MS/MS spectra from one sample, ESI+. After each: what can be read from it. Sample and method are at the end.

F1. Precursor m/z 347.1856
**50-100%** 329.1754 [C20H25O4+ (loss of H2O)],347.1849 [C20H27O5+ precursor]
**20-50%** 95.0856 [C7H11+],107.0856 [C8H11+],109.0648 [C7H9O+],121.1012,123.0805,283.1695 [C19H23O2+ (loss of CH2O2 + H2O)],301.1803 [C19H25O3+ (loss of CH2O2)],311.1646 [C20H23O3+ (loss of 2 H2O)]
**5-20%** 81.0701 [C6H9+],93.0699 [C7H9+],95.0492 [C6H7O+],105.0700 [C8H9+],109.1012 [C8H13+],119.0856 [C9H11+],133.1011,135.0805 [C9H11O+],145.1012 [C11H13+],147.0805 [C10H11O+],149.0961 [C10H13O+],151.0753 [C9H11O2+],157.1013 [C12H13+],159.1167 [C12H15+],161.0962 [C11H13O+],163.1119 [C11H15O+],165.1274 [C11H17O+],171.1169 [C13H15+],189.1272 [C13H17O+],197.1326 [C15H17+],213.1275 [C15H17O+],269.1539 [C18H21O2+ (loss of C2H6O3)],287.0853,287.1645 [C18H23O3+ (loss of C2H4O2)],301.1447,329.1386
Call: Composition C20H27O5+; not identified further. Estimated probability 1.00. Retention time: 7.1 min.

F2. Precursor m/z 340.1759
**50-100%** 263.1278 [C15H19O4+ (loss of C2H7NO2)]
**20-50%** 203.1065 [C13H15O2+],221.1173 [C13H17O3+]
**5-20%** 107.0855 [C8H11+],109.1012 [C8H13+],111.0804 [C7H11O+],125.0960 [C8H13O+],135.0804 [C9H11O+],137.0233 [C7H5O3+],153.0910 [C9H13O2+],175.1117 [C12H15O+],177.0910 [C11H13O2+],187.0753 [C12H11O2+],205.0860 [C12H13O3+],245.1173 [C15H17O3+ (loss of C2H9NO3)]
**0-5%** 83.0856 [C6H11+],95.0491,131.0855,147.1168,151.0753,155.0339,157.1012,159.0804,161.0963,163.0753,179.1066,185.0961,188.0831,217.1225 [C14H17O2+],227.1069,287.1644,305.1750
Call: C17H26NO6+; most likely C17H22O6 as [M+NH4]+. No structure assigned. Estimated probability 0.99. Retention time: 7.2 min.

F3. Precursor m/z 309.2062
**50-100%** 111.0804 [C7H11O+],241.1992,291.1950 [C18H27O3+ (loss of H2O)]
**20-50%** 83.0857 [C6H11+],104.0706,109.1012 [C8H13+],116.0706,139.0753 [C8H11O2+],170.1176,171.1206,239.1835,309.2056 [C18H29O4+ precursor]
**5-20%** 81.0700 [C6H9+],85.0649 [C5H9O+],87.0441 [C4H7O2+],93.0699 [C7H9+],95.0855 [C7H11+],97.0648 [C6H9O+],98.0601,105.0740,107.0855 [C8H11+],109.0648 [C7H9O+],119.0855 [C9H11+],121.0647 [C8H9O+],121.1011,135.0804 [C9H11O+],137.0961 [C9H13O+],147.1167 [C11H15+],153.0912 [C9H13O2+],153.1273 [C10H17O+],163.0754 [C10H11O2+],172.1332,173.1364,184.1333,185.1356,240.1958
Call: Composition C18H29O4+; not identified further. Estimated probability 0.95. Retention time: 7.1 min.

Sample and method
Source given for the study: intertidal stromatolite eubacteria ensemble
Acquired on: Q Exactive
Study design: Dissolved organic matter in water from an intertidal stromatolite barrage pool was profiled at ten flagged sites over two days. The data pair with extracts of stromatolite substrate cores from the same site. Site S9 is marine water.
Run details: material: pool water (dissolved organic matter); site: S7; setting: stromatolite barrage pool; method: C18 reverse phase, positive ESI, Q Exactive
Data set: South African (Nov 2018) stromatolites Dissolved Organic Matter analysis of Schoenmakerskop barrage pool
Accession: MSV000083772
